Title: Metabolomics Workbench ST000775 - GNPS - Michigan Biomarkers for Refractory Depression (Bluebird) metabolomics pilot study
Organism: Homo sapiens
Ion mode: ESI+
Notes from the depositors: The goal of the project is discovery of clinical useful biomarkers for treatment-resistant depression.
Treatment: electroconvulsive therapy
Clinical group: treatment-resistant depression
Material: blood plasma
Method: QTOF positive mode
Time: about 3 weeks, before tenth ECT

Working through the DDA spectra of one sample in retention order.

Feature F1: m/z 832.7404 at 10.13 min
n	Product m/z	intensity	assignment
1	313.275	2	C19H37O3+
2	533.454	11
3	535.472	23	C34H63O4+
4	537.487	10	C34H65O4+
5	547.470	8
6	549.487	3	C35H65O4+
7	559.471	16	C36H63O4+
8	561.487	22	C36H65O4+
9	563.500	3
10	573.489	17	C37H65O4+
11	575.503	32	C37H67O4+
12	577.518	2	C37H69O4+
13	587.503	5	C38H67O4+
14	589.516	2
15	603.534	3	C39H71O4+
16	814.801	3
17	815.710	6	C52H95O6+ (loss of NH3)
18	832.738	100	C52H98NO6+ (precursor)
-> [M+NH4]+ of TG 49:3, C52H94O6 (rule-based lipid annotation).

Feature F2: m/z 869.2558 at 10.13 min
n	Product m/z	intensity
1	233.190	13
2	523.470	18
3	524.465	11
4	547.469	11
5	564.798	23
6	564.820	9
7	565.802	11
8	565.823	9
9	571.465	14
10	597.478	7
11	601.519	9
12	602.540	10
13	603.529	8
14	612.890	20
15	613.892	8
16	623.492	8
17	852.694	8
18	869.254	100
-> Unknown.

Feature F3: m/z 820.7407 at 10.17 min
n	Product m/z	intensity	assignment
1	211.206	4
2	237.222	3
3	239.238	4
4	263.238	5	C18H31O+
5	265.253	3
6	285.244	3
7	313.274	4
8	521.454	84
9	523.470	81
10	547.469	100
11	549.485	90
12	575.500	93
13	577.517	38	C37H69O4+
14	603.534	19	C39H71O4+
15	785.700	3
16	803.711	12	C51H95O6+ (loss of NH3)
17	818.108	6
18	820.733	63	C51H98NO6+ (precursor)
-> Level 3: TG 48:2 | C51H94O6 | [M+NH4]+.

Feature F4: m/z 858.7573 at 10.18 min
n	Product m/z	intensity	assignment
1	261.221	2	C18H29O+
2	337.272	3
3	339.290	3	C21H39O3+
4	549.485	2
5	559.471	18	C36H63O4+
6	561.486	38	C36H65O4+
7	563.502	22	C36H67O4+
8	573.486	13	C37H65O4+
9	575.501	7
10	585.485	12
11	587.500	9
12	599.502	24	C39H67O4+
13	601.517	28	C39H69O4+
14	603.529	5
15	823.715	3	C54H95O5+ (loss of H2O + NH3)
16	840.812	3
17	841.725	17	C54H97O6+ (loss of NH3)
18	858.749	100	C54H100NO6+ (precursor)
-> triacylglycerol; TG 51:4; C54H96O6; [M+NH4]+.

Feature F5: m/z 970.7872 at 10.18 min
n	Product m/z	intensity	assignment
1	203.181	1
2	269.230	1
3	311.240	1
4	313.271	1
5	339.289	2	C21H39O3+
6	385.271	1
7	623.499	12
8	625.515	20
9	649.515	10
10	651.530	3
11	669.471	1
12	671.502	3	C45H67O4+
13	673.530	1
14	697.516	3
15	941.792	1
16	953.760	5	C63H101O6+ (loss of NH3)
17	967.689	1
18	970.782	100	C63H104NO6+ (precursor)
-> Lipid: TG 60:11 (C63H100O6, [M+NH4]+).

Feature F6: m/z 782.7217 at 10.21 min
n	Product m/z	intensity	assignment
1	184.074	19
2	211.209	1
3	239.236	1
4	395.076	1
5	481.423	3
6	495.440	8	C31H59O4+
7	495.472	1
8	509.455	71	C32H61O4+
9	523.471	53	C33H63O4+
10	537.484	64
11	551.503	11	C35H67O4+
12	565.517	6	C36H69O4+
13	579.526	1
14	593.556	1
15	723.521	1
16	782.721	100	C48H96NO6+ (precursor)
-> [M+NH4]+ of TG 45:0, C48H92O6 (rule-based lipid annotation).

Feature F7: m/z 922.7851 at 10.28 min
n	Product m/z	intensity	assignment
1	269.227	6	C20H29+
2	287.238	8	C20H31O+
3	313.261	6
4	337.275	7	C21H37O3+
5	339.290	12	C21H39O3+
6	575.504	45	C37H67O4+
7	577.519	23	C37H69O4+
8	599.505	11	C39H67O4+
9	601.518	75	C39H69O4+
10	603.535	46	C39H71O4+
11	623.504	46	C41H67O4+
12	625.520	37	C41H69O4+
13	627.535	6	C41H71O4+
14	649.520	23	C43H69O4+
15	651.535	6	C43H71O4+
16	905.759	47	C59H101O6+ (loss of NH3)
17	919.825	6
18	922.782	100	C59H104NO6+ (precursor)
-> Level 3: TG 56:7 | C59H100O6 | [M+NH4]+.

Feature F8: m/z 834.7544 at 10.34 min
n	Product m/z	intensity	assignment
1	263.238	1
2	313.274	3	C19H37O3+
3	339.291	2
4	535.472	28	C34H63O4+
5	537.488	37	C34H65O4+
6	547.470	6	C35H63O4+
7	549.487	16	C35H65O4+
8	551.503	2	C35H67O4+
9	561.488	47	C36H65O4+
10	563.503	26	C36H67O4+
11	575.504	39	C37H67O4+
12	577.518	28	C37H69O4+
13	589.519	7	C38H69O4+
14	591.535	2
15	603.534	1
16	817.730	3	C52H97O6+ (loss of NH3)
17	832.071	2
18	834.753	100	C52H100NO6+ (precursor)
-> Lipid: TG 49:2 (C52H96O6, [M+NH4]+).

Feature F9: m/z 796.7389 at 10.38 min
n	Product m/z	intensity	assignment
1	239.238	2
2	495.441	6	C31H59O4+
3	509.452	1
4	523.473	100	C33H63O4+
5	537.489	4
6	551.504	49	C35H67O4+
7	579.535	4	C37H71O4+
8	796.739	91	C49H98NO6+ (precursor)
-> triacylglycerol; TG 46:0; C49H94O6; [M+NH4]+.

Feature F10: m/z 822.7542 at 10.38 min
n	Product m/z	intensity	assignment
1	211.206	3
2	237.222	1
3	239.238	4	C16H31O+
4	265.253	3
5	313.274	2
6	521.457	5	C33H61O4+
7	521.800	1
8	523.471	85	C33H63O4+
9	547.731	3
10	549.486	100	C35H65O4+
11	551.503	57	C35H67O4+
12	575.667	1
13	577.517	78	C37H69O4+
14	579.533	1
15	605.549	2
16	805.728	6	C51H97O6+ (loss of NH3)
17	820.117	4
18	822.751	50	C51H100NO6+ (precursor)
-> Level 3: TG 48:1 | C51H96O6 | [M+NH4]+. Sum composition; the individual chains are not resolved.

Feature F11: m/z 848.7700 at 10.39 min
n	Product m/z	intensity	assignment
1	237.222	4	C16H29O+
2	239.237	5	C16H31O+
3	265.253	7	C18H33O+
4	313.274	5	C19H37O3+
5	339.290	3
6	547.732	3
7	549.484	100
8	550.473	3
9	551.023	9
10	551.501	39
11	573.663	3
12	575.499	96
13	577.074	8
14	577.514	79
15	603.531	53
16	831.742	21	C53H99O6+ (loss of NH3)
17	846.049	7
18	848.764	45	C53H102NO6+ (precursor)
-> Lipid: TG 50:2 (C53H98O6, [M+NH4]+).

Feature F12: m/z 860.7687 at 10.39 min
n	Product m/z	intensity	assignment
1	264.269	1
2	339.291	3	C21H39O3+
3	537.489	2	C34H65O4+
4	549.484	3
5	551.500	2
6	561.488	31	C36H65O4+
7	563.504	38	C36H67O4+
8	565.517	5	C36H69O4+
9	573.487	7	C37H65O4+
10	575.502	23	C37H67O4+
11	577.514	7
12	587.504	24	C38H67O4+
13	589.519	10	C38H69O4+
14	601.520	21	C39H69O4+
15	603.533	19	C39H71O4+
16	842.830	9
17	843.740	8
18	860.767	100	C54H102NO6+ (precursor)
-> Level 3: TG 51:3 | C54H98O6 | [M+NH4]+.

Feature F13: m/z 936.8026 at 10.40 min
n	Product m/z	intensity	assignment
1	327.295	1
2	575.498	1
3	577.526	1
4	589.514	11
5	591.532	18
6	603.529	3
7	613.518	1	C40H69O4+
8	615.535	4	C40H71O4+
9	617.541	1
10	635.494	1
11	637.518	7	C42H69O4+
12	639.538	3	C42H71O4+
13	649.517	5	C43H69O4+
14	651.536	2	C43H71O4+
15	854.726	22	C54H96NO6+ (loss of C6H10)
16	918.869	2
17	919.778	8	C60H103O6+ (loss of NH3)
18	936.799	100	C60H106NO6+ (precursor)
-> The ion is C60H106NO6+. Class: Glycerolipids.

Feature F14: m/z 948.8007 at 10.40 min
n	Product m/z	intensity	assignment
1	265.254	1
2	269.228	2
3	293.227	3	C22H29+
4	311.238	4	C22H31O+
5	339.291	5	C21H39O3+
6	341.304	2
7	601.519	8	C39H69O4+
8	603.534	68	C39H71O4+
9	625.519	6	C41H69O4+
10	627.534	15	C41H71O4+
11	647.503	10	C43H67O4+
12	649.518	26	C43H69O4+
13	651.535	9	C43H71O4+
14	675.535	2
15	913.767	2
16	931.774	17	C61H103O6+ (loss of NH3)
17	945.758	2
18	948.796	100	C61H106NO6+ (precursor)
-> Level 3: TG 58:8 | C61H102O6 | [M+NH4]+. Only the total of carbons and double bonds is known.

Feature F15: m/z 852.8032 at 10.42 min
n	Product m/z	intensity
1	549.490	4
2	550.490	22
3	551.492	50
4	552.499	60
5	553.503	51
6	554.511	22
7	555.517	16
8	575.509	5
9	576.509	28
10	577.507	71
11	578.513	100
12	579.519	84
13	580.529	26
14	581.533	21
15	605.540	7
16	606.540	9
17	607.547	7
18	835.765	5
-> Unassigned.

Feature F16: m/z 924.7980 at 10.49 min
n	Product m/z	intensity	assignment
1	203.180	6	C15H23+
2	269.228	6	C20H29+
3	287.238	9	C20H31O+
4	313.257	7
5	337.275	4	C21H37O3+
6	339.290	7	C21H39O3+
7	341.306	6	C21H41O3+
8	577.518	62	C37H69O4+
9	601.518	6	C39H69O4+
10	603.533	70	C39H71O4+
11	605.550	14	C39H73O4+
12	623.503	25	C41H67O4+
13	625.519	35	C41H69O4+
14	627.535	22	C41H71O4+
15	651.534	21	C43H71O4+
16	907.775	33	C59H103O6+ (loss of NH3)
17	921.833	4
18	924.795	100	C59H106NO6+ (precursor)
-> triacylglycerol; TG 56:6; C59H102O6; [M+NH4]+.

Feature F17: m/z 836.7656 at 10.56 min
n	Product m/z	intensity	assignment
1	184.076	1
2	239.240	1
3	265.253	1
4	313.273	1
5	370.358	1
6	523.475	1
7	535.471	3	C34H63O4+
8	537.487	35	C34H65O4+
9	549.490	9	C35H65O4+
10	551.502	18	C35H67O4+
11	563.504	50	C36H67O4+
12	565.520	9	C36H69O4+
13	577.520	29	C37H69O4+
14	579.534	4	C37H71O4+
15	591.535	4	C38H71O4+
16	819.740	1
17	834.080	1
18	836.771	100	C52H102NO6+ (precursor)
-> Level 3: TG 49:1 | C52H98O6 | [M+NH4]+.

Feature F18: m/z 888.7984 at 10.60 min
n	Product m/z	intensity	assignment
1	263.236	1
2	265.253	1
3	339.290	2
4	563.503	1
5	575.501	8
6	577.516	5
7	587.499	4
8	589.518	61	C38H69O4+
9	591.533	45	C38H71O4+
10	601.518	45	C39H69O4+
11	603.533	20	C39H71O4+
12	615.533	11	C40H71O4+
13	617.549	2
14	853.766	2
15	870.856	4
16	871.768	9
17	885.940	1
18	888.797	100	C56H106NO6+ (precursor)
-> [M+NH4]+ of TG 53:3, C56H102O6 (rule-based lipid annotation).

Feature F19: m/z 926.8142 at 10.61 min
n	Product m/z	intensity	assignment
1	203.180	3	C15H23+
2	269.227	3	C20H29+
3	287.238	5	C20H31O+
4	289.253	3	C20H33O+
5	339.290	7	C21H39O3+
6	341.305	4	C21H41O3+
7	577.518	20	C37H69O4+
8	601.516	3
9	603.533	40	C39H71O4+
10	605.549	42	C39H73O4+
11	625.518	20	C41H69O4+
12	627.534	41	C41H71O4+
13	629.549	6	C41H73O4+
14	653.550	19	C43H73O4+
15	891.775	4
16	909.789	28	C59H105O6+ (loss of NH3)
17	923.849	3
18	926.811	100	C59H108NO6+ (precursor)
-> [M+NH4]+ of TG 56:5, C59H104O6 (rule-based lipid annotation).

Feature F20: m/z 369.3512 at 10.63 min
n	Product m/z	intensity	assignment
1	95.087	5	C7H11+
2	109.102	5	C8H13+
3	119.086	6	C9H11+
4	121.102	5	C9H13+
5	133.101	7	C10H13+
6	135.117	13	C10H15+
7	147.117	21	C11H15+
8	149.133	9	C11H17+
9	161.133	23	C12H17+
10	175.148	10	C13H19+
11	189.164	5	C14H21+
12	201.164	5	C15H21+
13	215.179	8	C16H23+
14	243.211	8	C18H27+
15	257.227	6	C19H29+
16	259.244	6	C19H31+
17	287.275	6	C21H35+ (loss of C6H10)
18	369.352	100	C27H45+ (precursor)
-> The ion is C27H45+. Class: Steroids and steroid derivatives.

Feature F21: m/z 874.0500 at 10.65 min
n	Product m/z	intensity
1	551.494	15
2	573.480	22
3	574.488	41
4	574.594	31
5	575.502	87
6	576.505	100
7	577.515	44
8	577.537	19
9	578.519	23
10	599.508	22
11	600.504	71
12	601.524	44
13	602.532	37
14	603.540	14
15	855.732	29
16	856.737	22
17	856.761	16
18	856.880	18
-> No confident match or formula.

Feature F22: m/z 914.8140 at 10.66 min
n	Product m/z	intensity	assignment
1	264.269	9	C18H34N+
2	565.522	2
3	577.517	2
4	589.517	2
5	591.535	11	C38H71O4+
6	599.506	1
7	601.520	8	C39H69O4+
8	603.533	5	C39H71O4+
9	613.509	2
10	614.624	11	C42H80NO+
11	615.531	17
12	617.549	10	C40H73O4+
13	627.535	6	C41H71O4+
14	629.552	2
15	641.550	4	C42H73O4+
16	896.879	60
17	897.793	6	C58H105O6+ (loss of NH3)
18	914.818	100	C58H108NO6+ (precursor)
-> [M+NH4]+ of TG 55:4, C58H104O6 (rule-based lipid annotation).

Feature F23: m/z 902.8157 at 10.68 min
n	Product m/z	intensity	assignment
1	263.238	4	C18H31O+
2	265.254	7	C18H33O+
3	339.290	7	C21H39O3+
4	575.503	14	C37H67O4+
5	577.519	20	C37H69O4+
6	601.516	55
7	603.531	100
8	604.568	5	C39H74NO3+
9	604.935	6
10	605.143	9
11	605.337	4
12	605.545	47
13	629.549	28	C41H73O4+
14	631.565	4
15	867.779	5	C57H103O5+ (loss of H2O + NH3)
16	885.788	32	C57H105O6+ (loss of NH3)
17	899.922	6
18	902.810	59	C57H108NO6+ (precursor)
-> triacylglycerol; TG 54:3; C57H104O6; [M+NH4]+.

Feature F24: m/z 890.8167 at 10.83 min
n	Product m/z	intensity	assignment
1	265.253	1
2	549.489	1
3	563.498	1
4	565.516	1
5	575.506	1
6	577.517	17	C37H69O4+
7	579.529	1
8	589.518	7	C38H69O4+
9	591.532	49	C38H71O4+
10	593.549	5	C38H73O4+
11	603.532	25
12	605.547	5
13	617.548	16
14	619.566	1
15	634.647	1
16	873.796	2	C56H105O6+ (loss of NH3)
17	887.971	1
18	890.813	100	C56H108NO6+ (precursor)
-> Lipid: TG 53:2 (C56H104O6, [M+NH4]+). Sum composition; the individual chains are not resolved.

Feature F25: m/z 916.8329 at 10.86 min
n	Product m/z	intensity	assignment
1	264.269	4	C18H34N+
2	575.502	6	C37H67O4+
3	591.530	2
4	601.518	2	C39H69O4+
5	603.534	19	C39H71O4+
6	605.543	2
7	612.884	2
8	614.624	5	C42H80NO+
9	615.536	5	C40H71O4+
10	617.547	31
11	619.564	9	C40H75O4+
12	629.551	3	C41H73O4+
13	634.645	2
14	643.566	5	C42H75O4+
15	645.579	2	C42H77O4+
16	898.892	31
17	899.802	2
18	916.833	100	C58H110NO6+ (precursor)
-> Lipid: TG 55:3 (C58H106O6, [M+NH4]+).

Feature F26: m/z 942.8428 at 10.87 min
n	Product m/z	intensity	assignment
1	573.487	1	C37H65O4+
2	591.526	2	C37H69NO4+•
3	601.518	11	C39H69O4+
4	603.534	2	C39H71O4+
5	617.548	2
6	619.567	3	C40H75O4+
7	627.539	1	C41H71O4+
8	629.542	2	C40H71NO4+•
9	641.544	3
10	643.564	15	C42H75O4+
11	645.578	10
12	655.564	3	C43H75O4+
13	669.578	1
14	671.601	1	C44H79O4+
15	884.776	3	C56H102NO6+ (loss of C4H10)
16	924.907	6
17	925.814	6
18	942.841	100	C60H112NO6+ (precursor)
-> The ion is best explained as C60H112NO6+.

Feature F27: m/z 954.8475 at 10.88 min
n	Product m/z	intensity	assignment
1	203.180	2	C15H23+
2	269.225	2
3	287.237	3	C20H31O+
4	341.306	2	C21H41O3+
5	367.320	1	C23H43O3+
6	605.550	2	C39H73O4+
7	607.565	1	C39H75O4+
8	625.518	2	C41H69O4+
9	627.533	6	C41H71O4+
10	631.564	3	C41H75O4+
11	633.581	26	C41H77O4+
12	653.550	10	C43H73O4+
13	655.563	5	C43H75O4+
14	657.582	1	C43H77O4+
15	681.586	1
16	760.583	1
17	937.818	9
18	954.845	100	C61H112NO6+ (precursor)
-> The ion is C61H112NO6+. Class: Glycerolipids.

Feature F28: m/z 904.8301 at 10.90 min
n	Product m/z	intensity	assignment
1	265.254	6	C18H33O+
2	267.268	2
3	339.291	3
4	341.305	3
5	575.503	6	C37H67O4+
6	577.518	32	C37H69O4+
7	579.533	3
8	601.598	3
9	603.531	87
10	605.546	100
11	606.588	2
12	607.162	7
13	607.561	30
14	631.564	37	C41H75O4+
15	633.582	3
16	887.805	15	C57H107O6+ (loss of NH3)
17	901.928	6
18	904.826	74	C57H110NO6+ (precursor)
-> triacylglycerol; TG 54:2; C57H106O6; [M+NH4]+.

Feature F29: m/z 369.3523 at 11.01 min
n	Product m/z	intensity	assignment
1	81.072	15
2	95.087	17
3	109.103	17
4	119.087	15	C9H11+
5	121.103	13
6	133.102	18	C10H13+
7	135.118	32	C10H15+
8	147.118	49	C11H15+
9	149.134	22	C11H17+
10	161.133	57	C12H17+
11	175.149	26	C13H19+
12	189.165	14	C14H21+
13	203.180	14	C15H23+
14	215.180	20	C16H23+
15	243.212	18	C18H27+
16	257.227	14	C19H29+
17	259.243	16	C19H31+
18	369.351	100	C27H45+ (precursor)
-> The ion is C27H45+. Class: Steroids and steroid derivatives.
